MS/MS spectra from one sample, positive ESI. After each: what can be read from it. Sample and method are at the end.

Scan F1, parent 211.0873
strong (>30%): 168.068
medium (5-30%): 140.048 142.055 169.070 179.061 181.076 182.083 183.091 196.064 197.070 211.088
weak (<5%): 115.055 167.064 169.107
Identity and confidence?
Formula C13H10N2O, ion [M+H]+. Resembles Pyocyanin (Cn1c2cccc(=O)c-2nc2ccccc21) but not peak for peak; possibly an isomer. Compound class: Organoheterocyclic compounds / Diazanaphthalenes. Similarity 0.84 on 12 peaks. Observed at 189 s.
Peaks: 168.068: C11H8N2+•; 179.061: C12H7N2+ (CH4O lost); 181.076: C12H9N2+ (CH2O lost); 182.083: C12H10N2+•; 183.091: C12H11N2+ (CO lost); 196.064: C12H8N2O+•; 211.088: C13H11N2O+ precursor

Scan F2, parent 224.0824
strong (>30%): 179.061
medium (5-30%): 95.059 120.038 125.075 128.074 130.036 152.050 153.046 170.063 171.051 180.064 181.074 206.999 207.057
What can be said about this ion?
Ion C13H10N3O+, likely [M+H]+ of C13H9N3O; structure open. Observed at 263 s.
Peaks: 152.050: C11H6N+ (C2H4N2O lost); 179.061: C12H7N2+ (CH3NO lost)
Possible structures for C13H9N3O [M+H]+ (probability): phenazine-1-carboxamide, NC(=O)c1cccc2nc3ccccc3nc12, p=0.43; other, p=0.57

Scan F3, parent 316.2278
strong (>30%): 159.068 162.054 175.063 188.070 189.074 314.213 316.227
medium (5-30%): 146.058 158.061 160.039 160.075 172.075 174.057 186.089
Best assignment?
Composition C20H30NO2+; not identified further. Observed at 429 s.
Peaks: 158.061: C10H8NO+; 159.068: C10H9NO+•; 160.039: C9H6NO2+; 160.075: C10H10NO+; 162.054: C9H8NO2+; 172.075: C11H10NO+; 175.063: C10H9NO2+•; 188.070: C11H10NO2+; 316.227: C20H30NO2+ precursor
Possible structures for C20H29NO2 [M+H]+ (probability): 1-hydroxy-2-undecylquinolin-4-one, CCCCCCCCCCCc1cc(=O)c2ccccc2n1O, p=0.15; other, p=0.85

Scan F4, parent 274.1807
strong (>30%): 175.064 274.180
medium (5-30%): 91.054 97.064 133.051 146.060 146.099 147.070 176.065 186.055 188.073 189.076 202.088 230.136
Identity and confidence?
Ion C17H24NO2+, likely [M+H]+ of C17H23NO2; structure open. Observed at 604 s.
Peaks: 91.054: C7H7+; 97.064: C6H9O+; 146.060: C9H8NO+; 175.064: C10H9NO2+•; 274.180: C17H24NO2+ precursor

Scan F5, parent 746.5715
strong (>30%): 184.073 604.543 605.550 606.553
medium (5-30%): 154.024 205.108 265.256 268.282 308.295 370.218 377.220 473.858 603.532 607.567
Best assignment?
Composition C41H81NO8P+; not identified further. Likely class: Glycerophospholipids. Observed at 611 s.
Peaks: 184.073: C5H15NO4P+; 205.108: C9H17O5+; 308.295: C20H38NO+; 377.220: C21H31NO5+•; 603.532: C39H71O4+; 604.543: C35H75NO4P+; 605.550: C39H73O4+; 607.567: C39H75O4+

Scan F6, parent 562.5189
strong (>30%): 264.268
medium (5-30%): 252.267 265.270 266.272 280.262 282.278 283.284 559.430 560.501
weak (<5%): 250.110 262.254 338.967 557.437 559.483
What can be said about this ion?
Cer 18:1;O2/18:2, C36H67NO3, [M+H]+; ceramide by its class-specific fragments. Double-bond positions are not determined. Observed at 724 s.
Peaks: 252.267: C17H34N+; 262.254: C18H32N+; 264.268: C18H34N+; 280.262: C18H34NO+; 282.278: C18H36NO+

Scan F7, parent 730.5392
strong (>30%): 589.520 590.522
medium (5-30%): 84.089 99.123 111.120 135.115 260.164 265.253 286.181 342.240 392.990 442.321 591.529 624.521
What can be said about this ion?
Composition C40H77NO8P+; not identified further. Likely class: Glycerophospholipids. Observed at 748 s.
Peaks: 260.164: C16H22NO2+; 265.253: C18H33O+; 286.181: C18H24NO2+; 589.520: C38H69O4+

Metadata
Organism or sample type: Pseudomonas aeruginosa
Acquired on: maXis
Strain: PAO1
Treatment: no bicarbonate (control)
Project: Bicarbonate and Pseudomonas 3D
